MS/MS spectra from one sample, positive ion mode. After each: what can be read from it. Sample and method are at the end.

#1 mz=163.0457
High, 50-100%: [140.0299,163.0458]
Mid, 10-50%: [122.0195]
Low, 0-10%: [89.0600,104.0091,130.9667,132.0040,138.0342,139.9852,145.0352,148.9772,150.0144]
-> No confident match or formula. Eluted at 1427 s.

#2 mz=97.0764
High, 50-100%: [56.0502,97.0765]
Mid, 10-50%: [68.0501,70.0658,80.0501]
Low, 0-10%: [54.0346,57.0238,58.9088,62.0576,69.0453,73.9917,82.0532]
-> Ion formula C5H9N2+; adduct and structure open. Eluted at 1428 s.
Annotated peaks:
m/z 56.0502 C3H6N+
m/z 68.0501 C4H6N+
m/z 69.0453 C3H5N2+
m/z 70.0658 C4H8N+
m/z 80.0501 C5H6N+
m/z 97.0765 C5H9N2+ precursor

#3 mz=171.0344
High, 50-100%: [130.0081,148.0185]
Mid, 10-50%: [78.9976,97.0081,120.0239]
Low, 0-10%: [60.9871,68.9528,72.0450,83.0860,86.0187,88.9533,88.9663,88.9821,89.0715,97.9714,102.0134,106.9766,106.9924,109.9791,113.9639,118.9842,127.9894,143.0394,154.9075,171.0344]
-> Unknown. Eluted at 1433 s.

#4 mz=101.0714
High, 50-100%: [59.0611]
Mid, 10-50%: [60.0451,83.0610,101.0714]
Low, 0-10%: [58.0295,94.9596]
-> Ion formula C4H9N2O+; adduct and structure open. Eluted at 1434 s.
Annotated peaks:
m/z 58.0295 C2H4NO+
m/z 59.0611 C2H7N2+
m/z 60.0451 C2H6NO+
m/z 83.0610 C4H7N2+
m/z 101.0714 C4H9N2O+ precursor

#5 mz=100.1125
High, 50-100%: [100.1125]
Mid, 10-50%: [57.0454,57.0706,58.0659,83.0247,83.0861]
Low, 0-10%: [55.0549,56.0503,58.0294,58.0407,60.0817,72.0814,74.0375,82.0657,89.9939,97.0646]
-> Likely formula C6H13N ([M+H]+, ion C6H14N+). Eluted at 1436 s.
Annotated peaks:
m/z 55.0549 C4H7+
m/z 56.0503 C3H6N+
m/z 57.0706 C4H9+
m/z 58.0659 C3H8N+
m/z 72.0814 C4H10N+
m/z 83.0861 C6H11+
m/z 100.1125 C6H14N+ precursor

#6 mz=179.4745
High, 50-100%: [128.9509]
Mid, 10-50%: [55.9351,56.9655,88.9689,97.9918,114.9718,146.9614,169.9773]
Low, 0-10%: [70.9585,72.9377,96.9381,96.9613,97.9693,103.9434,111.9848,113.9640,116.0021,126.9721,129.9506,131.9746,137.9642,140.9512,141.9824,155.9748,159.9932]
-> No annotation. Eluted at 1436 s.

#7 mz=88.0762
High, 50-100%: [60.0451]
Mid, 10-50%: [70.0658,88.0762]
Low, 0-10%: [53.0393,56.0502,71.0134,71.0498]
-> Likely formula C4H9NO ([M+H]+, ion C4H10NO+). Eluted at 1439 s.
Annotated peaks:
m/z 60.0451 C2H6NO+
m/z 70.0658 C4H8N+
m/z 88.0762 C4H10NO+ precursor
Structure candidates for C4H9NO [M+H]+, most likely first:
0.26 N-ethylacetamide, CCNC(C)=O
0.06 3-methylazetidin-2-ol, CC1CNC1O
0.06 1-methylazetidin-2-ol, CN1CCC1O
0.04 2-methylazetidin-2-ol, CC1(O)CCN1
0.58 other

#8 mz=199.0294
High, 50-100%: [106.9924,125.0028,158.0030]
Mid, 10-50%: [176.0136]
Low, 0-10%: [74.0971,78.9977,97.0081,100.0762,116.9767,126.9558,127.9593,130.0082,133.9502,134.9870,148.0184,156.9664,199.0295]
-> No confident match or formula. Eluted at 1441 s.

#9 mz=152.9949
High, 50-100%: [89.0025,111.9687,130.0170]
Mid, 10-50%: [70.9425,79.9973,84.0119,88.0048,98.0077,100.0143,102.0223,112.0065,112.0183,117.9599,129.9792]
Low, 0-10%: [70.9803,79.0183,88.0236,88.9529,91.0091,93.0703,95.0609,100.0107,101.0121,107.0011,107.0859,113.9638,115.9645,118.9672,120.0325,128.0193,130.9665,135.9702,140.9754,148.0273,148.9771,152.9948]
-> Unknown. Eluted at 1444 s.

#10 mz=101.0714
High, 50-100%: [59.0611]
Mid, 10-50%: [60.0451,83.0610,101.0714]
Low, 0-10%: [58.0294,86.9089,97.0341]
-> Ion formula C4H9N2O+; adduct and structure open. Eluted at 1444 s.
Annotated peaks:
m/z 58.0294 C2H4NO+
m/z 59.0611 C2H7N2+
m/z 60.0451 C2H6NO+
m/z 83.0610 C4H7N2+
m/z 101.0714 C4H9N2O+ precursor

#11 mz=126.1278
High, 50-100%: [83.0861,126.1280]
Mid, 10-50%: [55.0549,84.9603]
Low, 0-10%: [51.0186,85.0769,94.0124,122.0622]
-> Ion formula C8H16N+; adduct and structure open. Class: Organonitrogen compounds. Eluted at 1447 s.
Annotated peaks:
m/z 55.0549 C4H7+
m/z 83.0861 C6H11+
m/z 126.1280 C8H16N+ precursor

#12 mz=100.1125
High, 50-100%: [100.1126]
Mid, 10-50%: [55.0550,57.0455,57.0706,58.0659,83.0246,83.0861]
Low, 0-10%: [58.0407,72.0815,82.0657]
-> Likely formula C6H13N ([M+H]+, ion C6H14N+). Eluted at 1448 s.
Annotated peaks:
m/z 55.0550 C4H7+
m/z 57.0706 C4H9+
m/z 58.0659 C3H8N+
m/z 72.0815 C4H10N+
m/z 83.0861 C6H11+
m/z 100.1126 C6H14N+ precursor

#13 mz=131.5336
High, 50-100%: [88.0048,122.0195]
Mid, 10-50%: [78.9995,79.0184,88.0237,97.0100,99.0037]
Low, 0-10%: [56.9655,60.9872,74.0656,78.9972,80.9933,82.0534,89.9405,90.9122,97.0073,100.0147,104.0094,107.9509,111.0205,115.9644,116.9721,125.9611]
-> Unknown. Eluted at 1448 s.

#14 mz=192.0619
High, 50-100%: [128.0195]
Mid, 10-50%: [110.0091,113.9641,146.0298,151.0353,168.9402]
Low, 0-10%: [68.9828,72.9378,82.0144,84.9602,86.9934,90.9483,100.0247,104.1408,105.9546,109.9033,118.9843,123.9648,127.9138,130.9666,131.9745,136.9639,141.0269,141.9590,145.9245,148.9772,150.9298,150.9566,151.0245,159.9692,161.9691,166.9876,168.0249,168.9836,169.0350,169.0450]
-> Unknown. Eluted at 1451 s.

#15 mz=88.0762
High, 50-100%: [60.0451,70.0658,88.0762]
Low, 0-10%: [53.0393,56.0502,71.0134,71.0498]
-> Likely formula C4H9NO ([M+H]+, ion C4H10NO+). Eluted at 1454 s.
Annotated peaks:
m/z 60.0451 C2H6NO+
m/z 70.0658 C4H8N+
m/z 71.0498 C4H7O+
m/z 88.0762 C4H10NO+ precursor
Structure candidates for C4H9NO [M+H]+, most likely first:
0.26 N-ethylacetamide, CCNC(C)=O
0.06 3-methylazetidin-2-ol, CC1CNC1O
0.06 1-methylazetidin-2-ol, CN1CCC1O
0.04 2-methylazetidin-2-ol, CC1(O)CCN1
0.58 other

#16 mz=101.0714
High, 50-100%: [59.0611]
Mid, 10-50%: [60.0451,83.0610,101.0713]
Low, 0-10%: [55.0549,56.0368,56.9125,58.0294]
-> Ion formula C4H9N2O+; adduct and structure open. Eluted at 1455 s.
Annotated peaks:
m/z 59.0611 C2H7N2+
m/z 60.0451 C2H6NO+
m/z 83.0610 C4H7N2+
m/z 101.0713 C4H9N2O+ precursor

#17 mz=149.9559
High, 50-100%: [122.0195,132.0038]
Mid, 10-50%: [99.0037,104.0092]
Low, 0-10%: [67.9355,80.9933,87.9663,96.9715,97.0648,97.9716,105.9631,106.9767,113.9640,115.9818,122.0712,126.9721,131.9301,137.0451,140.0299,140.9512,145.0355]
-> No annotation. Eluted at 1457 s.

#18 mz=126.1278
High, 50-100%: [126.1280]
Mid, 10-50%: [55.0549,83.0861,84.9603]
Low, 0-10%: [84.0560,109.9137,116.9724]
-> Ion formula C8H16N+; adduct and structure open. Eluted at 1457 s.
Annotated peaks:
m/z 55.0549 C4H7+
m/z 83.0861 C6H11+
m/z 126.1280 C8H16N+ precursor

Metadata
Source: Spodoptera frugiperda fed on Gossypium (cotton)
Mass spectrometer: Q Exactive
Preparation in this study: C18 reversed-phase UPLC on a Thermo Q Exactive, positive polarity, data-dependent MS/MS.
Material: larval midgut content
Method: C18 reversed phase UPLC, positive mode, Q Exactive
Dataset: Massive Cotton pos gutcontent faeces
